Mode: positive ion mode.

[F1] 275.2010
strong [> 20 %]: m/z 93.070 [C7H9+] / 95.086 [C7H11+] / 105.070 [C8H9+] / 107.086 [C8H11+] / 109.102 [C8H13+] / 119.086 [C9H11+] / 121.101 [C9H13+] / 131.085 [C10H11+] / 133.101 [C10H13+] / 135.080 [C9H11O+] / 137.096 [C9H13O+] / 145.101 [C11H13+] / 157.101 [C12H13+] / 159.117 [C12H15+] / 173.132 [C13H17+] / 199.148 [C15H19+ loss of C3H8O2] / 257.190 [C18H25O+ loss of H2O] / 275.200 [C18H27O2+ (precursor)]
Annotation: Ion formula C18H27O2+; adduct and structure open. Estimated probability 1.00. Retention 3.5 min.
Possible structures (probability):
- CC(C=CC1(O)C(C)=CC(=O)CC1(C)C)=CCCC(C)O as [M+H-H2O]+, p=0.10
- CC(=O)CCC=C(C)C=CC1C(C)=CC(=O)CC1(C)C as [M+H]+, p=0.07
- CC(=O)C=CC=C(C)C=CC12OC1(C)CCCC2(C)C as [M+H]+, p=0.05
- other, p=0.78

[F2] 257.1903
strong [> 20 %]: m/z 93.070 [C7H9+] / 107.086 [C8H11+] / 119.086 [C9H11+] / 121.101 [C9H13+] / 135.081 [C9H11O+] / 173.133 [C13H17+ loss of C5H8O] / 199.148 [C15H19+ loss of C3H6O] / 257.190 [C18H25O+ (precursor)]
medium [5–20 %]: m/z 95.086 [C7H11+] / 105.070 [C8H9+] / 109.102 [C8H13+] / 133.101 [C10H13+] / 143.085 [C11H11+] / 145.101 [C11H13+] / 157.101 [C12H13+] / 159.117 [C12H15+ loss of C6H10O] / 171.117 [C13H15+ loss of C5H10O] / 213.164 [C16H21+ loss of C2H4O]
Annotation: Ion formula C18H25O+; adduct and structure open. Estimated probability 1.00. Retention 3.5 min.

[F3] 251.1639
strong [> 20 %]: m/z 69.071 [C5H9+] / 81.071 [C6H9+] / 93.070 [C7H9+] / 95.050 [C6H7O+] / 97.029 [C5H5O2+] / 105.070 [C8H9+] / 107.086 [C8H11+] / 109.102 [C8H13+] / 111.045 [C6H7O2+] / 111.117 [C8H15+] / 121.101 [C9H13+] / 123.080 [C8H11O+] / 131.085 [C10H11+] / 135.117 [C10H15+] / 147.117 [C11H15+] / 173.132 [C13H17+ loss of C2H6O3] / 233.154 [C15H21O2+ loss of H2O] / 251.163 [C15H23O3+ (precursor)]
Annotation: C15H23O3+; most likely C15H22O3 as [M+H]+. No structure assigned. Estimated probability 0.86. Retention 3.5 min.

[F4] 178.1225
strong [> 20 %]: m/z 119.049 [C8H7O+ loss of C3H9N] / 178.123 [C11H16NO+ (precursor)]
medium [5–20 %]: m/z 58.066 [C3H8N+] / 91.055 [C7H7+ loss of C4H9NO]
weak [≤ 5 %]: m/z 59.074 / 116.005 / 146.032
Annotation: Ion formula C11H16NO+; adduct and structure open. Likely class: Benzene and substituted derivatives. Estimated probability 1.00. Retention 3.5 min.
Possible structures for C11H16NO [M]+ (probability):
- (3-formylphenyl)methyl-trimethylazanium, C[N+](C)(C)Cc1cccc(C=O)c1, p=0.34
- (2-formylphenyl)methyl-trimethylazanium, C[N+](C)(C)Cc1ccccc1C=O, p=0.27
- trimethyl(phenacyl)azanium, C[N+](C)(C)CC(=O)c1ccccc1, p=0.16
- (4-formylphenyl)methyl-trimethylazanium, C[N+](C)(C)Cc1ccc(C=O)cc1, p=0.04
- other, p=0.19

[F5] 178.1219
strong [> 20 %]: m/z 58.066 [C3H8N+] / 119.049 [C8H7O+ loss of C3H9N] / 178.122 [C11H16NO+ (precursor)]
medium [5–20 %]: m/z 91.054 [C7H7+ loss of C4H9NO]
weak [≤ 5 %]: m/z 59.074 / 88.022 / 137.095
Annotation: Ion formula C11H16NO+; adduct and structure open. Estimated probability 1.00. Retention 3.6 min.
Possible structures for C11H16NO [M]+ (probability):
- (3-formylphenyl)methyl-trimethylazanium, C[N+](C)(C)Cc1cccc(C=O)c1, p=0.34
- (2-formylphenyl)methyl-trimethylazanium, C[N+](C)(C)Cc1ccccc1C=O, p=0.27
- trimethyl(phenacyl)azanium, C[N+](C)(C)CC(=O)c1ccccc1, p=0.16
- (4-formylphenyl)methyl-trimethylazanium, C[N+](C)(C)Cc1ccc(C=O)cc1, p=0.04
- other, p=0.19

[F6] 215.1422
strong [> 20 %]: m/z 105.070 [C8H9+] / 133.101 [C10H13+ loss of C5H6O] / 145.100 [C11H13+ loss of C4H6O] / 187.147 [C14H19+ loss of CO] / 197.131 [C15H17+ loss of H2O] / 215.142 [C15H19O+ (precursor)]
medium [5–20 %]: m/z 69.034 [C4H5O+] / 81.070 [C6H9+] / 107.085 [C8H11+] / 119.085 [C9H11+ loss of C6H8O] / 131.085 [C10H11+ loss of C5H8O] / 157.101 [C12H13+ loss of C3H6O] / 159.080 [C11H11O+ loss of C4H8] / 159.116 [C12H15+ loss of C3H4O] / 171.116 [C13H15+ loss of C2H4O] / 173.095 [C12H13O+ loss of C3H6] / 173.132 [C13H17+ loss of C2H2O] / 182.108 [C14H14+•]
Annotation: Ion formula C15H19O+; adduct and structure open. Estimated probability 1.00. Retention 3.6 min.

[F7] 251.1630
strong [> 20 %]: m/z 81.070 [C6H9+] / 93.070 [C7H9+] / 95.049 [C6H7O+] / 95.086 [C7H11+] / 105.070 [C8H9+] / 107.085 [C8H11+] / 109.101 [C8H13+] / 119.085 [C9H11+] / 121.101 [C9H13+] / 123.080 [C8H11O+] / 137.095 [C9H13O+] / 145.101 [C11H13+] / 147.116 [C11H15+] / 187.147
medium [5–20 %]: m/z 67.055 [C5H7+] / 111.080 [C7H11O+] / 133.100 [C10H13+] / 215.142
Annotation: C15H23O3+; most likely C15H22O3 as [M+H]+. No structure assigned. Estimated probability 0.82. Retention 3.6 min.

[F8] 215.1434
strong [> 20 %]: m/z 81.071 [C6H9+] / 105.070 [C8H9+] / 133.101 [C10H13+ loss of C5H6O] / 145.101 [C11H13+ loss of C4H6O] / 197.133 [C15H17+ loss of H2O] / 215.143 [C15H19O+ (precursor)]
medium [5–20 %]: m/z 69.034 [C4H5O+] / 107.086 [C8H11+] / 119.086 [C9H11+ loss of C6H8O] / 131.086 [C10H11+ loss of C5H8O] / 155.086 [C12H11+ loss of C3H8O] / 157.101 [C12H13+ loss of C3H6O] / 159.081 [C11H11O+ loss of C4H8] / 159.117 [C12H15+ loss of C3H4O] / 173.096 [C12H13O+ loss of C3H6] / 173.132 [C13H17+ loss of C2H2O] / 182.109 [C14H14+•] / 187.148 [C14H19+ loss of CO]
Annotation: Ion formula C15H19O+; adduct and structure open. Estimated probability 1.00. Retention 3.6 min.

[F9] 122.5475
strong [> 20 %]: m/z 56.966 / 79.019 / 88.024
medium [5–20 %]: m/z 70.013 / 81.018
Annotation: Not annotated. Retention 3.6 min.

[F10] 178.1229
strong [> 20 %]: m/z 58.066 [C3H8N+] / 119.050 [C8H7O+ loss of C3H9N] / 178.123 [C11H16NO+ (precursor)]
medium [5–20 %]: m/z 91.055 [C7H7+ loss of C4H9NO]
weak [≤ 5 %]: m/z 59.074 / 146.032
Annotation: Ion formula C11H16NO+; adduct and structure open. Estimated probability 1.00. Retention 3.6 min.
Possible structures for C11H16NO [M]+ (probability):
- (3-formylphenyl)methyl-trimethylazanium, C[N+](C)(C)Cc1cccc(C=O)c1, p=0.34
- (2-formylphenyl)methyl-trimethylazanium, C[N+](C)(C)Cc1ccccc1C=O, p=0.27
- trimethyl(phenacyl)azanium, C[N+](C)(C)CC(=O)c1ccccc1, p=0.16
- (4-formylphenyl)methyl-trimethylazanium, C[N+](C)(C)Cc1ccc(C=O)cc1, p=0.04
- other, p=0.19

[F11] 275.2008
strong [> 20 %]: m/z 71.050 [C4H7O+] / 93.070 [C7H9+] / 95.086 [C7H11+] / 105.070 [C8H9+] / 107.086 [C8H11+] / 119.086 [C9H11+] / 121.102 [C9H13+] / 131.086 [C10H11+] / 133.101 [C10H13+] / 135.081 [C9H11O+] / 145.101 [C11H13+] / 157.101 [C12H13+] / 159.117 [C12H15+] / 173.132 [C13H17+] / 199.149 [C15H19+ loss of C3H8O2] / 239.180 [C18H23+ loss of 2 H2O] / 257.191 [C18H25O+ loss of H2O] / 275.201 [C18H27O2+ (precursor)]
Annotation: Ion formula C18H27O2+; adduct and structure open. Estimated probability 1.00. Retention 3.6 min.

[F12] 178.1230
strong [> 20 %]: m/z 119.050 [C8H7O+ loss of C3H9N] / 178.123 [C11H16NO+ (precursor)]
medium [5–20 %]: m/z 58.066 [C3H8N+] / 91.055 [C7H7+ loss of C4H9NO]
weak [≤ 5 %]: m/z 59.074 / 146.032
Annotation: Ion formula C11H16NO+; adduct and structure open. Estimated probability 1.00. Retention 3.7 min.
Possible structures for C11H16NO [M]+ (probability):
- (3-formylphenyl)methyl-trimethylazanium, C[N+](C)(C)Cc1cccc(C=O)c1, p=0.34
- (2-formylphenyl)methyl-trimethylazanium, C[N+](C)(C)Cc1ccccc1C=O, p=0.27
- trimethyl(phenacyl)azanium, C[N+](C)(C)CC(=O)c1ccccc1, p=0.16
- (4-formylphenyl)methyl-trimethylazanium, C[N+](C)(C)Cc1ccc(C=O)cc1, p=0.04
- other, p=0.19

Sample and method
Source: Globba schomburgkii
Instrument: Q Exactive
Method: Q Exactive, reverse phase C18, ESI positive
Material: leaves
Extract: ethyl acetate (100%)
Title: sdiv ecometabolomics toydataset
Tags: ecometabolomics
